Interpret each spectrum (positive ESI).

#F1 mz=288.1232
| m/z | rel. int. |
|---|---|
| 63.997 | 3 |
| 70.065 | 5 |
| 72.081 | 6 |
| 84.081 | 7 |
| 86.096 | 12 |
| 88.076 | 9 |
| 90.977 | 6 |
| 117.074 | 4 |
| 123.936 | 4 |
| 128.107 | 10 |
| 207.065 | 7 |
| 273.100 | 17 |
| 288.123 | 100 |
Best ion formula, uncertain: C16H18NO4+. RT 1.6 min.
Peak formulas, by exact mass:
288.123 = C16H18NO4+ (precursor)
273.100 = C15H15NO4+•
207.065 = C11H11O4+
88.076 = C4H10NO+
86.096 = C5H12N+
84.081 = C5H10N+
72.081 = C4H10N+
70.065 = C4H8N+

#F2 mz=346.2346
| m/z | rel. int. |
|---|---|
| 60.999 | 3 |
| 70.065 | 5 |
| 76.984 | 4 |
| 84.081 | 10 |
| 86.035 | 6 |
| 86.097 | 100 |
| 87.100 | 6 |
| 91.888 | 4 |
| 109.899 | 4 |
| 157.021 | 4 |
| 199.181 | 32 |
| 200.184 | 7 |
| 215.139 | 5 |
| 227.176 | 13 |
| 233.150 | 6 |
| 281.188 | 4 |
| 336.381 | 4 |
C16H32N3O5+; most likely C16H31N3O5 as [M+H]+. No structure assigned. Class: Polypeptides. RT 1.6 min.
Peak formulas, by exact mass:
233.150 = C10H21N2O4+
227.176 = C12H23N2O2+
215.139 = C10H19N2O3+
199.181 = C11H23N2O+
86.097 = C5H12N+
84.081 = C5H10N+
70.065 = C4H8N+

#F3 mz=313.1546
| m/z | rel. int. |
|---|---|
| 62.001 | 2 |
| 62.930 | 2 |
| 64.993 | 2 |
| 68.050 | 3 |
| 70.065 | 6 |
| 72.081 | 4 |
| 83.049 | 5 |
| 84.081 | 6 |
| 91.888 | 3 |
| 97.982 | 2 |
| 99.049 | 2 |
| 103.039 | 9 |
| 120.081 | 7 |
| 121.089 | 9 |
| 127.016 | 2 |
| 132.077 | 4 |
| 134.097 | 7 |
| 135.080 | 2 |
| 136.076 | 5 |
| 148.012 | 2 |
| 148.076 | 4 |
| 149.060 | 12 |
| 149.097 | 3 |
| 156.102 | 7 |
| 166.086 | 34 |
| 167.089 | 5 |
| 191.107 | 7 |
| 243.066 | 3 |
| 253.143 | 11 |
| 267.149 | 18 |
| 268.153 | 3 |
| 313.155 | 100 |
C18H21N2O3+; most likely C18H20N2O3 as [M+H]+. No structure assigned. RT 1.8 min.
Peak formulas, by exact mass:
313.155 = C18H21N2O3+ (precursor)
267.149 = C17H19N2O+
191.107 = C12H15O2+
166.086 = C9H12NO2+
156.102 = C8H14NO2+
149.097 = C10H13O+
149.060 = C9H9O2+
148.076 = C9H10NO+
136.076 = C8H10NO+
135.080 = C9H11O+
134.097 = C9H12N+
121.089 = C8H11N+•
120.081 = C8H10N+
103.039 = C4H7O3+
84.081 = C5H10N+
83.049 = C5H7O+
72.081 = C4H10N+
70.065 = C4H8N+
68.050 = C4H6N+
Ranked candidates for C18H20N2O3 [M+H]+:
Phe-Phe, NC(Cc1ccccc1)C(=O)NC(Cc1ccccc1)C(=O)O, p=0.30
none of these, p=0.70

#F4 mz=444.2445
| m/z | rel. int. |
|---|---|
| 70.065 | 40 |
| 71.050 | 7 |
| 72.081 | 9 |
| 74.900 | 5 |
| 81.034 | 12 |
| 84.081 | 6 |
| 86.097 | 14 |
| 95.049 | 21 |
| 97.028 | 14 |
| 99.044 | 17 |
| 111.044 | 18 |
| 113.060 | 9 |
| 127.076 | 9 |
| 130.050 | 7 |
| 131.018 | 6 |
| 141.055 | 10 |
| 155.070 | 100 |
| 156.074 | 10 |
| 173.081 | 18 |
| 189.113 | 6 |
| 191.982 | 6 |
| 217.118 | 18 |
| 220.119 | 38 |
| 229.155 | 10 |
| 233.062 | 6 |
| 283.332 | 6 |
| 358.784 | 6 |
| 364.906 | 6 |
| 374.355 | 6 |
Ion formula C18H38NO11+; adduct and structure open. Class: Organooxygen compounds. RT 1.9 min.
Peak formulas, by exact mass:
189.113 = C9H17O4+
173.081 = C8H13O4+
155.070 = C8H11O3+
141.055 = C7H9O3+
127.076 = C7H11O2+
113.060 = C6H9O2+
111.044 = C6H7O2+
99.044 = C5H7O2+
97.028 = C5H5O2+
95.049 = C6H7O+
81.034 = C5H5O+
71.050 = C4H7O+

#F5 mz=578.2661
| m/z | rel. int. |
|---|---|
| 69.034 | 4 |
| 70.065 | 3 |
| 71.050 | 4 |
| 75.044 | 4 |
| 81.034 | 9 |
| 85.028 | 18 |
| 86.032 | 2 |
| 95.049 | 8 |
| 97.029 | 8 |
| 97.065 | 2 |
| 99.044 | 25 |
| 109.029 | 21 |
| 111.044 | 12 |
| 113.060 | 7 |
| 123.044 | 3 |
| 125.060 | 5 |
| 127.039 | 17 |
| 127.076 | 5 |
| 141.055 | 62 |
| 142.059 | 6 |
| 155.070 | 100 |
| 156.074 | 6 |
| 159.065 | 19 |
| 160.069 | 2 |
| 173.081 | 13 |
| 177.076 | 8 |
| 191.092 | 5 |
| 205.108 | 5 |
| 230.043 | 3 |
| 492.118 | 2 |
C22H44NO16+; most likely C22H40O16 as [M+NH4]+. No structure assigned. Class: Organooxygen compounds. RT 2.0 min.
Peak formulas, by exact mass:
205.108 = C9H17O5+
191.092 = C8H15O5+
177.076 = C7H13O5+
173.081 = C8H13O4+
159.065 = C7H11O4+
155.070 = C8H11O3+
141.055 = C7H9O3+
127.076 = C7H11O2+
127.039 = C6H7O3+
125.060 = C7H9O2+
113.060 = C6H9O2+
111.044 = C6H7O2+
109.029 = C6H5O2+
99.044 = C5H7O2+
97.029 = C5H5O2+
95.049 = C6H7O+
85.028 = C4H5O2+
81.034 = C5H5O+
75.044 = C3H7O2+
71.050 = C4H7O+
Ranked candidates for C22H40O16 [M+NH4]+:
OCC1OC(COCC2C(CO)OC(COCC3C(CO)OC(O)C(O)C3O)C(O)C2O)C(O)C(O)C1O, p=0.15
none of these, p=0.85

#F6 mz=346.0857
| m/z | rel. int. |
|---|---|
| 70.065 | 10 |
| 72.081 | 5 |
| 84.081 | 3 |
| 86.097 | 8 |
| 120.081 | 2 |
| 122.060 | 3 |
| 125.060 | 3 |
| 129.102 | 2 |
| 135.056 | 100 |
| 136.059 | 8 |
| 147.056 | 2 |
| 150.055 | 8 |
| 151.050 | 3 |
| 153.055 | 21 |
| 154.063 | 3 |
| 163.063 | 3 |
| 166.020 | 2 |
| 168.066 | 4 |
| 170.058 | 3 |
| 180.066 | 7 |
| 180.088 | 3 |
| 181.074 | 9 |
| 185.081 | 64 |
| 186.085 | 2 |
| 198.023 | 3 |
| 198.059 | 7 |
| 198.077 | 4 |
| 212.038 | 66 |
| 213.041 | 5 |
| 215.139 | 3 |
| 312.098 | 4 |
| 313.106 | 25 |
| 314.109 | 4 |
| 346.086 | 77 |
C16H16N3O4S+; most likely C16H15N3O4S as [M+H]+. No structure assigned. Class: Benzimidazoles. RT 2.0 min.
Peak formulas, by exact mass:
346.086 = C16H16N3O4S+ (precursor)
313.106 = C16H15N3O4+•
312.098 = C16H14N3O4+
212.038 = C9H10NO3S+
198.059 = C9H12NO2S+
180.066 = C9H10NO3+
168.066 = C8H10NO3+
153.055 = C8H9O3+
150.055 = C8H8NO2+
135.056 = C7H7N2O+
72.081 = C4H10N+
70.065 = C4H8N+

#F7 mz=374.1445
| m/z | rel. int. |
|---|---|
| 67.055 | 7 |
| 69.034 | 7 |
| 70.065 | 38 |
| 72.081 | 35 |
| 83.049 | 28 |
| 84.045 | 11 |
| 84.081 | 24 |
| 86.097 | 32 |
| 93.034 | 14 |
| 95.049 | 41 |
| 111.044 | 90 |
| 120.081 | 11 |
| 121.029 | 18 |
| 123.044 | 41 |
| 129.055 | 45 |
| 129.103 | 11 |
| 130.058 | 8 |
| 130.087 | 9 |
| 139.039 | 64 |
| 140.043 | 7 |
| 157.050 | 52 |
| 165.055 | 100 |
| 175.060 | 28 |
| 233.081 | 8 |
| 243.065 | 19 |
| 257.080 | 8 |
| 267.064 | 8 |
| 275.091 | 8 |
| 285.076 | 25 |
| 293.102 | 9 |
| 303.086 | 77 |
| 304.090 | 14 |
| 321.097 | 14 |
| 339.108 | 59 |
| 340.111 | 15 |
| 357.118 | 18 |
Ion formula C16H24NO9+; adduct and structure open. RT 2.1 min.
Peak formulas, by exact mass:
357.118 = C16H21O9+
339.108 = C16H19O8+
321.097 = C16H17O7+
303.086 = C16H15O6+
293.102 = C15H17O6+
285.076 = C16H13O5+
275.091 = C15H15O5+
257.080 = C15H13O4+
243.065 = C14H11O4+
233.081 = C13H13O4+
175.060 = C7H11O5+
165.055 = C9H9O3+
157.050 = C7H9O4+
139.039 = C7H7O3+
129.055 = C6H9O3+
123.044 = C7H7O2+
121.029 = C7H5O2+
111.044 = C6H7O2+
95.049 = C6H7O+
93.034 = C6H5O+
83.049 = C5H7O+
69.034 = C4H5O+
67.055 = C5H7+

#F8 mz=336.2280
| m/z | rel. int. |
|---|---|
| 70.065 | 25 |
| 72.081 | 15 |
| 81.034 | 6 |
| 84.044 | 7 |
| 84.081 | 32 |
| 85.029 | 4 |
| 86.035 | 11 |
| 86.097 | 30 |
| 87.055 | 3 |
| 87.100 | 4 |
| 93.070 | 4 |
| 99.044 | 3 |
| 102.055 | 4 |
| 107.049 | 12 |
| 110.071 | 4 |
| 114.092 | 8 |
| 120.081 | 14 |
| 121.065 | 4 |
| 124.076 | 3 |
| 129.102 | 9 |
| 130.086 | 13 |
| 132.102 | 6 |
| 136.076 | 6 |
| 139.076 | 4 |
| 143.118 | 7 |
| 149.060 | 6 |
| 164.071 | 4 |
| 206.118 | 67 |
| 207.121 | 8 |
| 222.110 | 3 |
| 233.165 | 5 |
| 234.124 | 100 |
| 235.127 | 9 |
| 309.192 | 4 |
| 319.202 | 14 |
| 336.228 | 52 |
C18H30N3O3+; most likely C18H29N3O3 as [M+H]+. No structure assigned. Class: Phenols. RT 2.1 min.
Peak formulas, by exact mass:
336.228 = C18H30N3O3+ (precursor)
319.202 = C18H27N2O3+
234.124 = C12H16N3O2+
233.165 = C14H21N2O+
206.118 = C12H16NO2+
164.071 = C9H10NO2+
149.060 = C9H9O2+
143.118 = C7H15N2O+
136.076 = C8H10NO+
132.102 = C6H14NO2+
130.086 = C6H12NO2+
129.102 = C6H13N2O+
120.081 = C8H10N+
114.092 = C6H12NO+
110.071 = C5H8N3+
107.049 = C7H7O+
86.097 = C5H12N+
85.029 = C4H5O2+
84.081 = C5H10N+
84.044 = C4H6NO+
81.034 = C5H5O+
72.081 = C4H10N+
70.065 = C4H8N+
Ranked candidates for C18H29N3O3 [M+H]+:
CC(=O)NCCCCNCCCNC(=O)CCc1ccc(O)cc1 (in silico), p=0.20
none of these, p=0.80

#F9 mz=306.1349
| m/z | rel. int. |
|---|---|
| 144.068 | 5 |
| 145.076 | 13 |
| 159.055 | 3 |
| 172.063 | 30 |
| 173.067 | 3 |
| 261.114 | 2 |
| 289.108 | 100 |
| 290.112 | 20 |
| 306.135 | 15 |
Ion formula C17H16N5O+; adduct and structure open. Class: Benzimidazoles. RT 2.2 min.
Peak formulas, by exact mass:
306.135 = C17H16N5O+ (precursor)
289.108 = C17H13N4O+
172.063 = C10H8N2O+•
145.076 = C9H9N2+

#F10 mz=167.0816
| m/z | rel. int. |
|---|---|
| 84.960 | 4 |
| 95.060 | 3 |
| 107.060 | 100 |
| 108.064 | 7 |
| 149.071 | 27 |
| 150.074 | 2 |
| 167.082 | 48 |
Ion formula C8H11N2O2+; adduct and structure open. RT 2.2 min.
Peak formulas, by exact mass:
167.082 = C8H11N2O2+ (precursor)
149.071 = C8H9N2O+
107.060 = C6H7N2+

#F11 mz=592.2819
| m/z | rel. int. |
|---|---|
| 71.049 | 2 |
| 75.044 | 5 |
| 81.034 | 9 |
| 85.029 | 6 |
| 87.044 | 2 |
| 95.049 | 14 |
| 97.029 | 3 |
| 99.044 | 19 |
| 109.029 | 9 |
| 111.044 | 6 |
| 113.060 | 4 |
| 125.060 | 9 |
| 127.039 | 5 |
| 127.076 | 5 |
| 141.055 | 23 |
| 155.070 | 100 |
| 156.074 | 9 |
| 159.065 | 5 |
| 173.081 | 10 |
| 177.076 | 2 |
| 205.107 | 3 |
C23H46NO16+; most likely C23H42O16 as [M+NH4]+. No structure assigned. Class: Organooxygen compounds. RT 2.3 min.
Peak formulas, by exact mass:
173.081 = C8H13O4+
159.065 = C7H11O4+
155.070 = C8H11O3+
141.055 = C7H9O3+
127.076 = C7H11O2+
127.039 = C6H7O3+
125.060 = C7H9O2+
113.060 = C6H9O2+
111.044 = C6H7O2+
109.029 = C6H5O2+
99.044 = C5H7O2+
95.049 = C6H7O+
85.029 = C4H5O2+
81.034 = C5H5O+
75.044 = C3H7O2+

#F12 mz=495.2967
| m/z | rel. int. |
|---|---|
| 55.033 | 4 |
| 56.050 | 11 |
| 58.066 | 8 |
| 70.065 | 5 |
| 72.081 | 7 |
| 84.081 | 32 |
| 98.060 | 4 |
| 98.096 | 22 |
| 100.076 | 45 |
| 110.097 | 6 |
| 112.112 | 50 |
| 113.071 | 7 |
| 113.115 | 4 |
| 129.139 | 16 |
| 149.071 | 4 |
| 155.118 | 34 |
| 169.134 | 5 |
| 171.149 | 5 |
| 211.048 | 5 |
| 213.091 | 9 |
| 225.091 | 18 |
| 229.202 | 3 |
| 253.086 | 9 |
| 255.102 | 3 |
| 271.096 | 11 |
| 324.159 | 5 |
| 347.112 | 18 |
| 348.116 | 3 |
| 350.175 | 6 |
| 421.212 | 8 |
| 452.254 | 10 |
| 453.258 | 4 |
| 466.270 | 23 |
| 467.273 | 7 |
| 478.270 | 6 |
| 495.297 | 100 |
C28H39N4O4+; most likely C28H38N4O4 as [M+H]+. No structure assigned. Class: Macrolactams. RT 2.4 min.
Peak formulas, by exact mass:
495.297 = C28H39N4O4+ (precursor)
478.270 = C28H36N3O4+
466.270 = C27H36N3O4+
452.254 = C26H34N3O4+
421.212 = C25H29N2O4+
350.175 = C22H24NO3+
324.159 = C20H22NO3+
271.096 = C16H15O4+
255.102 = C16H15O3+
253.086 = C16H13O3+
229.202 = C11H25N4O+
225.091 = C15H13O2+
213.091 = C14H13O2+
171.149 = C9H19N2O+
169.134 = C9H17N2O+
155.118 = C8H15N2O+
149.071 = C8H9N2O+
129.139 = C7H17N2+
113.071 = C5H9N2O+
112.112 = C7H14N+
110.097 = C7H12N+
100.076 = C5H10NO+
98.096 = C6H12N+
98.060 = C5H8NO+
84.081 = C5H10N+
72.081 = C4H10N+
70.065 = C4H8N+
58.066 = C3H8N+
56.050 = C3H6N+
Ranked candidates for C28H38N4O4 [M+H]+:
O=C1CC2NCCCNCCCCN(CCCN1)C(=O)CCc1ccc(O)c(c1)Oc1ccc2cc1 (in silico), p=0.17
O=C1CC2NCCCNCCCCN(CCCN1)C(=O)C(Cc1ccc(O)cc1)c1cc2ccc1O (in silico), p=0.03
none of these, p=0.80

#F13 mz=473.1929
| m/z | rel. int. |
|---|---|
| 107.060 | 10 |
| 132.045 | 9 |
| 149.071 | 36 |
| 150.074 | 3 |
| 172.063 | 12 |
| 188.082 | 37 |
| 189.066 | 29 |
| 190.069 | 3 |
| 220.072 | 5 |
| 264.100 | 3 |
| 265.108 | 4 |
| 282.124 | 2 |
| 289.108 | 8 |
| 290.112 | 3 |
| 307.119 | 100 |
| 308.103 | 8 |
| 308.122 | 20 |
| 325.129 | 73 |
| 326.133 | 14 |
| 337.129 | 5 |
No confident match or formula. RT 2.4 min.

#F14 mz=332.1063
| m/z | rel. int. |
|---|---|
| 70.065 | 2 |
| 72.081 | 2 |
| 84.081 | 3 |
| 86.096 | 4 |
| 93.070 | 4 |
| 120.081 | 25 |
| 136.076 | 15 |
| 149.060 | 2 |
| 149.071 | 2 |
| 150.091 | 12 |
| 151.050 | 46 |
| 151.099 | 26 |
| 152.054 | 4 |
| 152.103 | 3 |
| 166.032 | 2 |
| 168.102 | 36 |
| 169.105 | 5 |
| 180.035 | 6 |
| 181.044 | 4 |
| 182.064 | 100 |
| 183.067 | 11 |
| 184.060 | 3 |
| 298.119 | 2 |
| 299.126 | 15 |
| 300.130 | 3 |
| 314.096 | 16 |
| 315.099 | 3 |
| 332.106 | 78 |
Ion formula C16H18N3O3S+; adduct and structure open. Class: Benzimidazoles. RT 2.4 min.
Peak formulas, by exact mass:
332.106 = C16H18N3O3S+ (precursor)
314.096 = C16H16N3O2S+
299.126 = C16H17N3O3+•
182.064 = C9H12NOS+
168.102 = C9H14NO2+
151.099 = C9H13NO+•
151.050 = C7H7N2O2+
150.091 = C9H12NO+
136.076 = C8H10NO+
120.081 = C8H10N+
93.070 = C7H9+

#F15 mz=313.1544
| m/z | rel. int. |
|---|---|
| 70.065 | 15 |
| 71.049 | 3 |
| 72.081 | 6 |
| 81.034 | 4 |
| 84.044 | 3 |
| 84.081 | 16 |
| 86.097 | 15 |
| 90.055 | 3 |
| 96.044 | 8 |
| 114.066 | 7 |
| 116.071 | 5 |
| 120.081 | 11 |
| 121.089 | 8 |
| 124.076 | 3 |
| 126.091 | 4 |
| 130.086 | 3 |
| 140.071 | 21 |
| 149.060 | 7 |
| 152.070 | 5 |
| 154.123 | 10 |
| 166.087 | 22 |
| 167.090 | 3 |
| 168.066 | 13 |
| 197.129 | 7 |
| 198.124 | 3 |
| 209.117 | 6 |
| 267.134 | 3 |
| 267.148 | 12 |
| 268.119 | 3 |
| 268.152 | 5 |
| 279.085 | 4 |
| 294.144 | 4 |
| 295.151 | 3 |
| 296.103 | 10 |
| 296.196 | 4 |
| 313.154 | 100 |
C18H21N2O3+; most likely C18H20N2O3 as [M+H]+. No structure assigned. RT 2.5 min.
Peak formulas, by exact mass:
313.154 = C18H21N2O3+ (precursor)
209.117 = C12H17O3+
197.129 = C10H17N2O2+
168.066 = C8H10NO3+
166.087 = C9H12NO2+
154.123 = C9H16NO+
152.070 = C8H10NO2+
149.060 = C9H9O2+
140.071 = C7H10NO2+
130.086 = C6H12NO2+
126.091 = C7H12NO+
124.076 = C7H10NO+
121.089 = C8H11N+•
120.081 = C8H10N+
116.071 = C5H10NO2+
96.044 = C5H6NO+
90.055 = C3H8NO2+
86.097 = C5H12N+
84.081 = C5H10N+
84.044 = C4H6NO+
81.034 = C5H5O+
72.081 = C4H10N+
71.049 = C4H7O+
70.065 = C4H8N+
Ranked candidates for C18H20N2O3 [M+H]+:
Phe-Phe, NC(Cc1ccccc1)C(=O)NC(Cc1ccccc1)C(=O)O, p=0.46
none of these, p=0.54

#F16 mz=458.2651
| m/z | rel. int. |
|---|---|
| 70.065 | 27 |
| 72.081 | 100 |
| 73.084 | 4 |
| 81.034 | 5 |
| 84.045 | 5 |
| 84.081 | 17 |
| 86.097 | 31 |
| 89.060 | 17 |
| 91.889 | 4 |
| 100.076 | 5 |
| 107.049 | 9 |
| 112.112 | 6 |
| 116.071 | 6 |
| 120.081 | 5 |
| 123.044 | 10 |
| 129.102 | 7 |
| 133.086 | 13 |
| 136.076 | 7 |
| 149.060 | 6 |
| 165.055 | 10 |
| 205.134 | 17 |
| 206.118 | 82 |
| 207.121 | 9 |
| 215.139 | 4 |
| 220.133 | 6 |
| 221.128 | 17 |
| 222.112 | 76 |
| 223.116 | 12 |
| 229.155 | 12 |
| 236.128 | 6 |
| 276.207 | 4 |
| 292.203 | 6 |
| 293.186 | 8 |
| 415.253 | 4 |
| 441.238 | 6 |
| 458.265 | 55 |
C25H36N3O5+; most likely C25H35N3O5 as [M+H]+. No structure assigned. Class: Phenols. RT 2.5 min.
Peak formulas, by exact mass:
458.265 = C25H36N3O5+ (precursor)
441.238 = C25H33N2O5+
293.186 = C16H25N2O3+
292.203 = C16H26N3O2+
276.207 = C16H26N3O+
236.128 = C13H18NO3+
229.155 = C11H21N2O3+
222.112 = C12H16NO3+
221.128 = C12H17N2O2+
220.133 = C13H18NO2+
206.118 = C12H16NO2+
205.134 = C12H17N2O+
165.055 = C9H9O3+
149.060 = C9H9O2+
136.076 = C8H10NO+
129.102 = C6H13N2O+
123.044 = C7H7O2+
120.081 = C8H10N+
116.071 = C5H10NO2+
112.112 = C7H14N+
107.049 = C7H7O+
100.076 = C5H10NO+
86.097 = C5H12N+
84.081 = C5H10N+
84.045 = C4H6NO+
81.034 = C5H5O+
72.081 = C4H10N+
70.065 = C4H8N+
Ranked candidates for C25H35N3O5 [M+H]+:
NCCCCN(CCCNC(=O)CCc1ccc(O)cc1)C(=O)CCc1ccc(O)c(O)c1 (in silico), p=0.10
NCCCCN(CCCNC(=O)CCc1ccc(O)c(O)c1)C(=O)CCc1ccc(O)cc1 (in silico), p=0.06
none of these, p=0.84

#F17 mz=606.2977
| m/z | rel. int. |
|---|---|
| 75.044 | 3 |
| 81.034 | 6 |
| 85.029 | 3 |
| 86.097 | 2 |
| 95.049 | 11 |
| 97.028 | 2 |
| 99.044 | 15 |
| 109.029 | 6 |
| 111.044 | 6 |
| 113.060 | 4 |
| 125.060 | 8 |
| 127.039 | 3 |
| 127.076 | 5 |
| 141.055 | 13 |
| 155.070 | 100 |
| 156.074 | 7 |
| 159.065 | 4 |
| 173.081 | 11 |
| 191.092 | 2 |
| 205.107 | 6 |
C24H48NO16+; most likely C24H44O16 as [M+NH4]+. No structure assigned. Class: Organooxygen compounds. RT 2.5 min.
Peak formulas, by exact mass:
205.107 = C9H17O5+
173.081 = C8H13O4+
155.070 = C8H11O3+
141.055 = C7H9O3+
127.076 = C7H11O2+
125.060 = C7H9O2+
111.044 = C6H7O2+
109.029 = C6H5O2+
99.044 = C5H7O2+
95.049 = C6H7O+
81.034 = C5H5O+
Ranked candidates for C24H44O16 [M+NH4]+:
COCC1OC(OC2C(COC)OC(OC3C(COC)OC(O)C(OC)C3O)C(OC)C2O)C(OC)C(O)C1O, p=0.44
COC1C(O)OC(CO)C(OC2OC(CO)C(OC3OC(CO)C(O)C(OC)C3OC)C(OC)C2OC)C1OC, p=0.08
COCC1OC(OC2C(COC)OC(OC3C(COC)OC(O)C(O)C3OC)C(O)C2OC)C(O)C(OC)C1O, p=0.06
none of these, p=0.42

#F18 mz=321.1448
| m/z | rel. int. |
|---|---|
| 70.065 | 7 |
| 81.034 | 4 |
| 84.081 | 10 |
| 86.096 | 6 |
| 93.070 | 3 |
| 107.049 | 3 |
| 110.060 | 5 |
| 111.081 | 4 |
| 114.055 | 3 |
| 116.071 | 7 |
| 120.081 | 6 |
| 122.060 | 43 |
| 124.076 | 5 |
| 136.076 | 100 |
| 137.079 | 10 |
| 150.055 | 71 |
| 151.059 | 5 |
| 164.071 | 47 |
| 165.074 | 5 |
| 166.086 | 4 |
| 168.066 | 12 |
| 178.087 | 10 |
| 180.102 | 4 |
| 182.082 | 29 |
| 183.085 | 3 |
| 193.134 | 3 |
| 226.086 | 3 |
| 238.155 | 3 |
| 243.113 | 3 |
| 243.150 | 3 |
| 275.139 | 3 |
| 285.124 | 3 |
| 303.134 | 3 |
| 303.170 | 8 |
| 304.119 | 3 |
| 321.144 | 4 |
Best ion formula, uncertain: C16H21N2O5+. This ion alone may not settle the call. RT 2.5 min.
Peak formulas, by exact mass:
321.144 = C16H21N2O5+ (precursor)
182.082 = C9H12NO3+
180.102 = C10H14NO2+
178.087 = C10H12NO2+
168.066 = C8H10NO3+
164.071 = C9H10NO2+
150.055 = C8H8NO2+
136.076 = C8H10NO+
124.076 = C7H10NO+
122.060 = C7H8NO+
120.081 = C8H10N+
116.071 = C5H10NO2+
110.060 = C6H8NO+
86.096 = C5H12N+
84.081 = C5H10N+
70.065 = C4H8N+
